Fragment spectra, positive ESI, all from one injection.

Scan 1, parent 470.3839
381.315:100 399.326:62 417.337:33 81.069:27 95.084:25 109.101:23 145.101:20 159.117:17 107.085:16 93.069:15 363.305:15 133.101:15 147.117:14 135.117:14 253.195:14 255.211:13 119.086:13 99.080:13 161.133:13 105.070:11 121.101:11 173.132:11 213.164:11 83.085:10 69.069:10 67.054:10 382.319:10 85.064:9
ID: Likely formula C27H48O5 ([M+NH4]+, ion C27H52NO5+). Class: Steroids and steroid derivatives. It comes off at 5.1 min.
Peak assignments: 417.337 C27H45O3+ | 399.326 C27H43O2+ | 381.315 C27H41O+ | 255.211 C19H27+ | 253.195 C19H25+ | 213.164 C16H21+ | 173.132 C13H17+ | 161.133 C12H17+ | 159.117 C12H15+ | 147.117 C11H15+ | 145.101 C11H13+ | 135.117 C10H15+ | 133.101 C10H13+ | 119.086 C9H11+ | 109.101 C8H13+ | 107.085 C8H11+ | 105.070 C8H9+ | 99.080 C6H11O+ | 85.064 C5H9O+ | 83.085 C6H11+ | 81.069 C6H9+ | 69.069 C5H9+ | 67.054 C5H7+
Possible structures for C27H48O5 [M+NH4]+ (probability): 0.09 5beta-Bufol, CC(CCCC(C)(O)CO)C1CCC2C3C(O)CC4CC(O)CCC4(C)C3CC(O)C12C | 0.06 5alpha-cholestan-3beta,6alpha,8beta,15alpha,24S-triol, CC(C)C(O)CCC(C)C1CC(O)C2C1(C)CCC1C3(C)CCC(O)CC3C(O)CC12O | 0.85 none of these

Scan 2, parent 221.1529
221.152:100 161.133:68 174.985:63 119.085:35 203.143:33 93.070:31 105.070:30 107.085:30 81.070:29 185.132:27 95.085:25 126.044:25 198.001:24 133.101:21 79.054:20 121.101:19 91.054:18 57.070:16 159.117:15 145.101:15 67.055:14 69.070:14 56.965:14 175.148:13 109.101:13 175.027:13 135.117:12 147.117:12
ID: Ion formula C14H21O2+; adduct and structure open. It comes off at 5.1 min.
Peak assignments: 221.152 precursor | 203.143 C14H19O+ | 185.132 C14H17+ | 175.148 C13H19+ | 161.133 C12H17+ | 159.117 C12H15+ | 147.117 C11H15+ | 145.101 C11H13+ | 135.117 C10H15+ | 133.101 C10H13+ | 119.085 C9H11+ | 109.101 C8H13+ | 107.085 C8H11+ | 105.070 C8H9+ | 95.085 C7H11+ | 93.070 C7H9+ | 91.054 C7H7+ | 81.070 C6H9+ | 79.054 C6H7+ | 69.070 C5H9+ | 67.055 C5H7+ | 57.070 C4H9+

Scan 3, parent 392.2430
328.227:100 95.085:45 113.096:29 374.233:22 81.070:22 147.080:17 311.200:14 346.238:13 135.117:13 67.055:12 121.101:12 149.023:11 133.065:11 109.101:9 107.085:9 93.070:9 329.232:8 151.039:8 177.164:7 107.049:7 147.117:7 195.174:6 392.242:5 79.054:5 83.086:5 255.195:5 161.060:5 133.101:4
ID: Likely formula C22H33NO5 ([M+H]+, ion C22H34NO5+). It comes off at 5.1 min.
Peak assignments: 392.242 precursor | 374.233 C22H32NO4+ | 346.238 C21H32NO3+ | 328.227 C21H30NO2+ | 311.200 C21H27O2+ | 255.195 C15H27O3+ | 195.174 C13H23O+ | 177.164 C13H21+ | 161.060 C10H9O2+ | 151.039 C8H7O3+ | 149.023 C8H5O3+ | 147.117 C11H15+ | 147.080 C10H11O+ | 135.117 C10H15+ | 133.101 C10H13+ | 133.065 C9H9O+ | 113.096 C7H13O+ | 109.101 C8H13+ | 107.085 C8H11+ | 107.049 C7H7O+ | 95.085 C7H11+ | 93.070 C7H9+ | 83.086 C6H11+ | 81.070 C6H9+ | 79.054 C6H7+ | 67.055 C5H7+

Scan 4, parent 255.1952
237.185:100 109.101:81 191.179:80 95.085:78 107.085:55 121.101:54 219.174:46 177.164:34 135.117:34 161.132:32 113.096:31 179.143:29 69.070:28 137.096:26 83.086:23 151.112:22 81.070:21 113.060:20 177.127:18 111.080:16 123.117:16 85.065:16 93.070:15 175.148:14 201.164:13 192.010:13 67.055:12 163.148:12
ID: Ion formula C15H27O3+; adduct and structure open. It comes off at 5.1 min.
Peak assignments: 237.185 C15H25O2+ | 219.174 C15H23O+ | 201.164 C15H21+ | 191.179 C14H23+ | 179.143 C12H19O+ | 177.164 C13H21+ | 177.127 C12H17O+ | 175.148 C13H19+ | 163.148 C12H19+ | 161.132 C12H17+ | 151.112 C10H15O+ | 137.096 C9H13O+ | 135.117 C10H15+ | 123.117 C9H15+ | 113.096 C7H13O+ | 113.060 C6H9O2+ | 111.080 C7H11O+ | 109.101 C8H13+ | 107.085 C8H11+ | 95.085 C7H11+ | 93.070 C7H9+ | 85.065 C5H9O+ | 83.086 C6H11+ | 81.070 C6H9+ | 69.070 C5H9+ | 67.055 C5H7+

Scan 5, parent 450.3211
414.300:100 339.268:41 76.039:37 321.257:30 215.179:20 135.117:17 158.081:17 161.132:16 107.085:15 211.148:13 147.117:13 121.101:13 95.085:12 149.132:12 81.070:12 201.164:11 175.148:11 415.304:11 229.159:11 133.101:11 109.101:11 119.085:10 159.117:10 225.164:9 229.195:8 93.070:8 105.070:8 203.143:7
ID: Glycoursodeoxycholic acid, CC(CCC(=O)NCC(=O)O)C1CCC2C3C(O)CC4CC(O)CCC4(C)C3CCC12C or a close isomer (C26H43NO5, [M+H]+). It comes off at 5.1 min.
Peak assignments: 414.300 C26H40NO3+ | 339.268 C24H35O+ | 321.257 C24H33+ | 229.195 C17H25+ | 229.159 C16H21O+ | 225.164 C17H21+ | 215.179 C16H23+ | 211.148 C16H19+ | 203.143 C14H19O+ | 201.164 C15H21+ | 175.148 C13H19+ | 161.132 C12H17+ | 159.117 C12H15+ | 158.081 C7H12NO3+ | 149.132 C11H17+ | 147.117 C11H15+ | 135.117 C10H15+ | 133.101 C10H13+ | 119.085 C9H11+ | 109.101 C8H13+ | 107.085 C8H11+ | 105.070 C8H9+ | 95.085 C7H11+ | 93.070 C7H9+ | 81.070 C6H9+ | 76.039 C2H6NO2+
Possible structures for C26H43NO5 [M+H]+ (probability): 0.36 Glycoursodeoxycholic acid, CC(CCC(=O)NCC(=O)O)C1CCC2C3C(O)CC4CC(O)CCC4(C)C3CCC12C | 0.10 glycodeoxycholic acid, CC(CCC(=O)NCC(=O)O)C1CCC2C3CCC4CC(O)CCC4(C)C3CC(O)C12C | 0.05 Glycohyodeoxycholic acid, CC(CCC(=O)NCC(=O)O)C1CCC2C3CC(O)C4CC(O)CCC4(C)C3CCC12C | 0.49 none of these

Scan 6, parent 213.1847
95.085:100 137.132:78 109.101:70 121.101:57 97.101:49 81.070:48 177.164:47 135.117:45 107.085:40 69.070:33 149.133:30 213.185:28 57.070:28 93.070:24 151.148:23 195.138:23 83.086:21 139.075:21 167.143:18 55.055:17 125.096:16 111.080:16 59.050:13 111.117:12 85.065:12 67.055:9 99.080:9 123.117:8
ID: Likely formula C13H24O2 ([M+H]+, ion C13H25O2+). It comes off at 5.1 min.
Peak assignments: 213.185 precursor | 177.164 C13H21+ | 167.143 C11H19O+ | 151.148 C11H19+ | 149.133 C11H17+ | 137.132 C10H17+ | 135.117 C10H15+ | 125.096 C8H13O+ | 123.117 C9H15+ | 111.117 C8H15+ | 111.080 C7H11O+ | 109.101 C8H13+ | 107.085 C8H11+ | 99.080 C6H11O+ | 97.101 C7H13+ | 95.085 C7H11+ | 93.070 C7H9+ | 85.065 C5H9O+ | 83.086 C6H11+ | 81.070 C6H9+ | 69.070 C5H9+ | 67.055 C5H7+ | 59.050 C3H7O+ | 57.070 C4H9+ | 55.055 C4H7+

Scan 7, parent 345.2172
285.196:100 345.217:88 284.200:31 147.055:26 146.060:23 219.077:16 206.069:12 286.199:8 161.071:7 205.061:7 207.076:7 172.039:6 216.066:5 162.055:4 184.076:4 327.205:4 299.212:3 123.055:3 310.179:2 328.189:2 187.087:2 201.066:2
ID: Likely formula C20H28N2O3 ([M+H]+, ion C20H29N2O3+). It comes off at 5.1 min.
Peak assignments: 345.217 precursor | 285.196 C18H25N2O+ | 284.200 C19H26NO+ | 219.077 C11H11N2O3+ | 216.066 C12H10NO3+ | 207.076 C10H11N2O3+ | 206.069 C10H10N2O3+• | 205.061 C10H9N2O3+ | 184.076 C12H10NO+ | 172.039 C10H6NO2+ | 162.055 C9H8NO2+ | 161.071 C9H9N2O+ | 147.055 C8H7N2O+ | 146.060 C9H8NO+

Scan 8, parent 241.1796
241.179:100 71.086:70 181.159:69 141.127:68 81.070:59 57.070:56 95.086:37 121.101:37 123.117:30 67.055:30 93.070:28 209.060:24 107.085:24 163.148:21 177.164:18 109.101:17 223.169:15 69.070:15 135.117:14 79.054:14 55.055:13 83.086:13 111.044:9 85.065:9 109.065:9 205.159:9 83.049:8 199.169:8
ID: Ion formula C14H25O3+; adduct and structure open. It comes off at 5.1 min.
Peak assignments: 241.179 precursor | 223.169 C14H23O2+ | 205.159 C14H21O+ | 199.169 C12H23O2+ | 181.159 C12H21O+ | 177.164 C13H21+ | 163.148 C12H19+ | 141.127 C9H17O+ | 135.117 C10H15+ | 123.117 C9H15+ | 111.044 C6H7O2+ | 109.101 C8H13+ | 109.065 C7H9O+ | 107.085 C8H11+ | 95.086 C7H11+ | 93.070 C7H9+ | 85.065 C5H9O+ | 83.086 C6H11+ | 83.049 C5H7O+ | 81.070 C6H9+ | 79.054 C6H7+ | 71.086 C5H11+ | 69.070 C5H9+ | 67.055 C5H7+ | 57.070 C4H9+ | 55.055 C4H7+
Possible structures for C14H26O4 [M+H-H2O]+ (probability): 0.09 CCCCCCCCC(=O)CCC(O)CC(=O)O (in silico) | 0.04 6-hydroxy-4-oxotetradecanoic acid, CCCCCCCCC(O)CC(=O)CCC(=O)O | 0.87 none of these

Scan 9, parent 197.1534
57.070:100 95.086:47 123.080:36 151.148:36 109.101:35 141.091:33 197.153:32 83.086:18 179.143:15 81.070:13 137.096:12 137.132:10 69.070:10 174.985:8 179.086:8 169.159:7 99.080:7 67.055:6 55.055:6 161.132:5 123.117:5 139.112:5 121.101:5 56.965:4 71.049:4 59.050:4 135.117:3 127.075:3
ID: Likely formula C12H20O2 ([M+H]+, ion C12H21O2+). It comes off at 5.2 min.
Peak assignments: 197.153 precursor | 179.143 C12H19O+ | 169.159 C11H21O+ | 161.132 C12H17+ | 151.148 C11H19+ | 141.091 C8H13O2+ | 139.112 C9H15O+ | 137.132 C10H17+ | 137.096 C9H13O+ | 123.117 C9H15+ | 123.080 C8H11O+ | 109.101 C8H13+ | 99.080 C6H11O+ | 95.086 C7H11+ | 83.086 C6H11+ | 81.070 C6H9+ | 71.049 C4H7O+ | 69.070 C5H9+ | 67.055 C5H7+ | 59.050 C3H7O+ | 57.070 C4H9+ | 55.055 C4H7+

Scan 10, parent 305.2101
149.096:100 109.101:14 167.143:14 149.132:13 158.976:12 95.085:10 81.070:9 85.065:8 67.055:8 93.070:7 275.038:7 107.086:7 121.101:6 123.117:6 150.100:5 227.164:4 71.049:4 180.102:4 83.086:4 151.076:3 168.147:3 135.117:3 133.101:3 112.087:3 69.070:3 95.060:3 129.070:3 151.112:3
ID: Tentative composition C19H29O3+. It comes off at 5.2 min.
Peak assignments: 167.143 C11H19O+ | 149.132 C11H17+ | 149.096 C10H13O+ | 123.117 C9H15+ | 109.101 C8H13+ | 107.086 C8H11+ | 95.085 C7H11+ | 93.070 C7H9+ | 85.065 C5H9O+ | 81.070 C6H9+ | 67.055 C5H7+

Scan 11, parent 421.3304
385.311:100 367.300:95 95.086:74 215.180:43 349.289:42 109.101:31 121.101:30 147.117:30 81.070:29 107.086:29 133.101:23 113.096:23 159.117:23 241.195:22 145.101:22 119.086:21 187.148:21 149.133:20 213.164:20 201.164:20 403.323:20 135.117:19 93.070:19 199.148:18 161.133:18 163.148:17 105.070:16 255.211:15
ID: Ion formula C26H45O4+; adduct and structure open. Class: Steroids and steroid derivatives. It comes off at 5.2 min.
Peak assignments: 403.323 C26H43O3+ | 385.311 C26H41O2+ | 367.300 C26H39O+ | 349.289 C26H37+ | 215.180 C16H23+ | 213.164 C16H21+ | 201.164 C15H21+ | 199.148 C15H19+ | 187.148 C14H19+ | 163.148 C12H19+ | 161.133 C12H17+ | 159.117 C12H15+ | 149.133 C11H17+ | 147.117 C11H15+ | 145.101 C11H13+ | 135.117 C10H15+ | 133.101 C10H13+ | 119.086 C9H11+ | 113.096 C7H13O+ | 109.101 C8H13+ | 107.086 C8H11+ | 105.070 C8H9+ | 95.086 C7H11+ | 93.070 C7H9+ | 81.070 C6H9+

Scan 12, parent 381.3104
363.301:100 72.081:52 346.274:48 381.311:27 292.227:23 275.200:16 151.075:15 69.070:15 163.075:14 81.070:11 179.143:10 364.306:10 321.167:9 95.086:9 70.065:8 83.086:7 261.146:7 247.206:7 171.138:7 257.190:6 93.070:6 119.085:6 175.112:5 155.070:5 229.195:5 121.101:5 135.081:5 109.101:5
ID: Tentative composition C22H41N2O3+. It comes off at 5.2 min.
Peak assignments: 381.311 precursor | 363.301 C22H39N2O2+ | 346.274 C22H36NO2+ | 292.227 C18H30NO2+ | 247.206 C17H27O+ | 179.143 C12H19O+ | 175.112 C12H15O+ | 171.138 C10H19O2+ | 163.075 C10H11O2+ | 155.070 C8H11O3+ | 151.075 C9H11O2+ | 135.081 C9H11O+ | 119.085 C9H11+ | 109.101 C8H13+ | 95.086 C7H11+ | 93.070 C7H9+ | 83.086 C6H11+ | 81.070 C6H9+ | 72.081 C4H10N+ | 70.065 C4H8N+ | 69.070 C5H9+

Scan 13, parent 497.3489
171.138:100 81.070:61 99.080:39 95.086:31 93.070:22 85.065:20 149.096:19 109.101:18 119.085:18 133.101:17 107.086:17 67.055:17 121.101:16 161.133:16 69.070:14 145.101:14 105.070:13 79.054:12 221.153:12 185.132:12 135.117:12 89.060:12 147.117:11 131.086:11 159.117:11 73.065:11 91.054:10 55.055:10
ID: Tentative composition C28H49O7+. Another ion of the same compound would help confirm this. It comes off at 5.2 min.
Peak assignments: 221.153 C14H21O2+ | 185.132 C14H17+ | 171.138 C10H19O2+ | 161.133 C12H17+ | 159.117 C12H15+ | 149.096 C10H13O+ | 147.117 C11H15+ | 145.101 C11H13+ | 135.117 C10H15+ | 133.101 C10H13+ | 131.086 C10H11+ | 119.085 C9H11+ | 109.101 C8H13+ | 107.086 C8H11+ | 105.070 C8H9+ | 99.080 C6H11O+ | 95.086 C7H11+ | 93.070 C7H9+ | 91.054 C7H7+ | 85.065 C5H9O+ | 81.070 C6H9+ | 79.054 C6H7+ | 73.065 C4H9O+ | 69.070 C5H9+ | 67.055 C5H7+ | 55.055 C4H7+

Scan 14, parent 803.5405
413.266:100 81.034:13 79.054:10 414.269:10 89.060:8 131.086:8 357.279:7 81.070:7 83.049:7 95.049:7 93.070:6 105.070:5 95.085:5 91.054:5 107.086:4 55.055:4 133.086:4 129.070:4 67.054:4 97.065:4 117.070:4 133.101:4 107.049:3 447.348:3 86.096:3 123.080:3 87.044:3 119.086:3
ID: Ion formula C48H76NaO8+; adduct and structure open. Another ion of the same compound would help confirm this. It comes off at 5.3 min.
Peak assignments: 357.279 C24H37O2+ | 131.086 C10H11+ | 107.086 C8H11+ | 105.070 C8H9+ | 95.085 C7H11+ | 95.049 C6H7O+ | 93.070 C7H9+ | 91.054 C7H7+ | 83.049 C5H7O+ | 81.070 C6H9+ | 81.034 C5H5O+ | 79.054 C6H7+ | 55.055 C4H7+

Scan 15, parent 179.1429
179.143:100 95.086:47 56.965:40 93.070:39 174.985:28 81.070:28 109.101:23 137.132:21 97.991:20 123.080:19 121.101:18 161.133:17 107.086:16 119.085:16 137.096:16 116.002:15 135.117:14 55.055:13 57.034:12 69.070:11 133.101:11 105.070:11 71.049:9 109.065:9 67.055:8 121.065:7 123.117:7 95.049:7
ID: Ion formula C12H19O+; adduct and structure open. It comes off at 5.3 min.
Peak assignments: 179.143 precursor | 161.133 C12H17+ | 137.132 C10H17+ | 137.096 C9H13O+ | 135.117 C10H15+ | 133.101 C10H13+ | 123.117 C9H15+ | 123.080 C8H11O+ | 121.065 C8H9O+ | 119.085 C9H11+ | 109.101 C8H13+ | 109.065 C7H9O+ | 107.086 C8H11+ | 105.070 C8H9+ | 95.086 C7H11+ | 95.049 C6H7O+ | 93.070 C7H9+ | 81.070 C6H9+ | 71.049 C4H7O+ | 69.070 C5H9+ | 67.055 C5H7+ | 57.034 C3H5O+ | 55.055 C4H7+

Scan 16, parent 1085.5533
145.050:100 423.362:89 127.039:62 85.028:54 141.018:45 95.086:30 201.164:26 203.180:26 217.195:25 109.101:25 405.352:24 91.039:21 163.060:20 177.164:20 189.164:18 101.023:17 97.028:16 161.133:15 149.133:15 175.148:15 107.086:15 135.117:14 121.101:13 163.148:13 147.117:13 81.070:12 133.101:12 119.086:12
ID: Ion formula C54H85O22+; adduct and structure open. It comes off at 5.3 min.
Peak assignments: 423.362 C30H47O+ | 405.352 C30H45+ | 217.195 C16H25+ | 203.180 C15H23+ | 201.164 C15H21+ | 189.164 C14H21+ | 177.164 C13H21+ | 175.148 C13H19+ | 163.148 C12H19+ | 163.060 C6H11O5+ | 161.133 C12H17+ | 149.133 C11H17+ | 147.117 C11H15+ | 145.050 C6H9O4+ | 141.018 C6H5O4+ | 135.117 C10H15+ | 133.101 C10H13+ | 127.039 C6H7O3+ | 119.086 C9H11+ | 109.101 C8H13+ | 107.086 C8H11+ | 101.023 C4H5O3+ | 97.028 C5H5O2+ | 95.086 C7H11+ | 91.039 C3H7O3+ | 85.028 C4H5O2+ | 81.070 C6H9+

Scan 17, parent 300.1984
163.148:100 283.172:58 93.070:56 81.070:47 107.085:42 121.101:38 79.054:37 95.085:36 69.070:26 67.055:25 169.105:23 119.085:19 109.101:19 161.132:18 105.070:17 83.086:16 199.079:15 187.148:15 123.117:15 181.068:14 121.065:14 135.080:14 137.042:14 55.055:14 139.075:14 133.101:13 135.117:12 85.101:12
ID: Ion formula C16H30NO2S+; adduct and structure open. It comes off at 5.3 min.
Peak assignments: 283.172 C16H27O2S+ | 199.079 C10H15O2S+ | 187.148 C14H19+ | 169.105 C10H17S+ | 163.148 C12H19+ | 161.132 C12H17+ | 139.075 C8H11O2+ | 137.042 C8H9S+ | 135.117 C10H15+ | 135.080 C9H11O+ | 133.101 C10H13+ | 123.117 C9H15+ | 121.065 C8H9O+ | 119.085 C9H11+ | 109.101 C8H13+ | 107.085 C8H11+ | 105.070 C8H9+ | 95.085 C7H11+ | 93.070 C7H9+ | 85.101 C6H13+ | 83.086 C6H11+ | 81.070 C6H9+ | 79.054 C6H7+ | 69.070 C5H9+ | 67.055 C5H7+ | 55.055 C4H7+

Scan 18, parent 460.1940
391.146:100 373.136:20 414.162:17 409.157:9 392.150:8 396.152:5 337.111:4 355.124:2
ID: No confident match or formula. It comes off at 5.3 min.

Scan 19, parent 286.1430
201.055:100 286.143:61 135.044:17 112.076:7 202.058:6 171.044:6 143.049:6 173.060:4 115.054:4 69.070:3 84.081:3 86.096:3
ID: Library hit: Piperine; C17H19NO3; [M+H]+; O=C(C=CC=Cc1ccc2c(c1)OCO2)N1CCCCC1. No standard was run, so an isomer is possible. It comes off at 5.3 min.
Peak assignments: 286.143 precursor | 201.055 C12H9O3+ | 173.060 C11H9O2+ | 171.044 C11H7O2+ | 143.049 C10H7O+ | 135.044 C8H7O2+ | 115.054 C9H7+ | 112.076 C6H10NO+ | 86.096 C5H12N+ | 84.081 C5H10N+ tetrahydropyridinium (piperidine type) | 69.070 C5H9+

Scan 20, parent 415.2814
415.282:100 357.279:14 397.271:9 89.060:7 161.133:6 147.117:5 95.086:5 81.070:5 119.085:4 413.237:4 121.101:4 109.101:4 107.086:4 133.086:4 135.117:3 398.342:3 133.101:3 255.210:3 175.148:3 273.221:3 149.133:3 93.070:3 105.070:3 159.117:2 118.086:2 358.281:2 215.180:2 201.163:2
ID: ChenoDeoxyCholic acid, CC(CCC(=O)O)C1CCC2C3C(O)CC4CC(O)CCC4(C)C3CCC12C or a close isomer (C24H40O4, [M+Na]+). It comes off at 5.3 min.
Peak assignments: 415.282 precursor | 397.271 C24H38NaO3+ | 357.279 C24H37O2+ | 273.221 C19H29O+ | 255.210 C19H27+ | 215.180 C16H23+ | 201.163 C15H21+ | 175.148 C13H19+ | 161.133 C12H17+ | 159.117 C12H15+ | 149.133 C11H17+ | 147.117 C11H15+ | 135.117 C10H15+ | 133.101 C10H13+ | 119.085 C9H11+ | 109.101 C8H13+ | 107.086 C8H11+ | 105.070 C8H9+ | 95.086 C7H11+ | 93.070 C7H9+ | 81.070 C6H9+
Possible structures for C24H40O4 [M+Na]+ (probability): 0.30 Deoxycholic acid, CC(CCC(=O)O)C1CCC2C3CCC4CC(O)CCC4(C)C3CC(O)C12C | 0.09 CC(CCC(=O)O)C1CCC2C3CCC4CC(O)CCC4(C)C3C(O)CC12C | 0.07 CC(CCC(=O)O)C1CC(O)C2C3CCC4CC(O)CCC4(C)C3CCC12C | 0.06 1beta,3alpha-Dihydroxy-5beta-cholan-24-oic Acid, CC(CCC(=O)O)C1CCC2C3CCC4CC(O)CC(O)C4(C)C3CCC12C | 0.06 ChenoDeoxyCholic acid, CC(CCC(=O)O)C1CCC2C3C(O)CC4CC(O)CCC4(C)C3CCC12C | 0.42 none of these

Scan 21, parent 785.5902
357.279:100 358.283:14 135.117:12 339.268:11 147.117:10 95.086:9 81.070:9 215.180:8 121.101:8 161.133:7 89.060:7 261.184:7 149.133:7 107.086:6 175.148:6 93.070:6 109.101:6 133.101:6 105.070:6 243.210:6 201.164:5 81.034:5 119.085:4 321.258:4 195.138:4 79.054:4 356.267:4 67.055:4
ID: Ion formula C48H81O8+; adduct and structure open. Class: Steroids and steroid derivatives. It comes off at 5.3 min.
Peak assignments: 357.279 C24H37O2+ | 339.268 C24H35O+ | 321.258 C24H33+ | 261.184 C17H25O2+ | 243.210 C18H27+ | 215.180 C16H23+ | 201.164 C15H21+ | 195.138 C12H19O2+ | 175.148 C13H19+ | 161.133 C12H17+ | 149.133 C11H17+ | 147.117 C11H15+ | 135.117 C10H15+ | 133.101 C10H13+ | 119.085 C9H11+ | 109.101 C8H13+ | 107.086 C8H11+ | 105.070 C8H9+ | 95.086 C7H11+ | 93.070 C7H9+ | 81.070 C6H9+ | 81.034 C5H5O+ | 79.054 C6H7+ | 67.055 C5H7+
Possible structures for C24H40O4 [2M+H]+ (probability): 0.30 Deoxycholic acid, CC(CCC(=O)O)C1CCC2C3CCC4CC(O)CCC4(C)C3CC(O)C12C | 0.14 ChenoDeoxyCholic acid, CC(CCC(=O)O)C1CCC2C3C(O)CC4CC(O)CCC4(C)C3CCC12C | 0.07 CC(CCC(=O)O)C1CCC2C3CCC4CC(O)CCC4(C)C3C(O)CC12C | 0.05 1beta,3alpha-Dihydroxy-5beta-cholan-24-oic Acid, CC(CCC(=O)O)C1CCC2C3CCC4CC(O)CC(O)C4(C)C3CCC12C | 0.05 Hyodeoxycholic acid, CC(CCC(=O)O)C1CCC2C3CC(O)C4CC(O)CCC4(C)C3CCC12C | 0.39 none of these

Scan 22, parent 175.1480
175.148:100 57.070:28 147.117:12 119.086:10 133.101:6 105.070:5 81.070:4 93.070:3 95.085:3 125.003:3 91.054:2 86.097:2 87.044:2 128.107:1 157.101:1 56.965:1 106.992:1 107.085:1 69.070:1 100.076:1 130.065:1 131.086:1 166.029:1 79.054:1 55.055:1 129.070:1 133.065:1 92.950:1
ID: Ion formula C13H19+; adduct and structure open. Possibly formed in the source. It comes off at 5.4 min.
Peak assignments: 175.148 precursor | 147.117 C11H15+ | 133.101 C10H13+ | 119.086 C9H11+ | 107.085 C8H11+ | 105.070 C8H9+ | 95.085 C7H11+ | 93.070 C7H9+ | 91.054 C7H7+ | 81.070 C6H9+ | 69.070 C5H9+ | 57.070 C4H9+

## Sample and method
Organism or sample type: Homo sapiens
Mass spectrometer: Q Exactive
Study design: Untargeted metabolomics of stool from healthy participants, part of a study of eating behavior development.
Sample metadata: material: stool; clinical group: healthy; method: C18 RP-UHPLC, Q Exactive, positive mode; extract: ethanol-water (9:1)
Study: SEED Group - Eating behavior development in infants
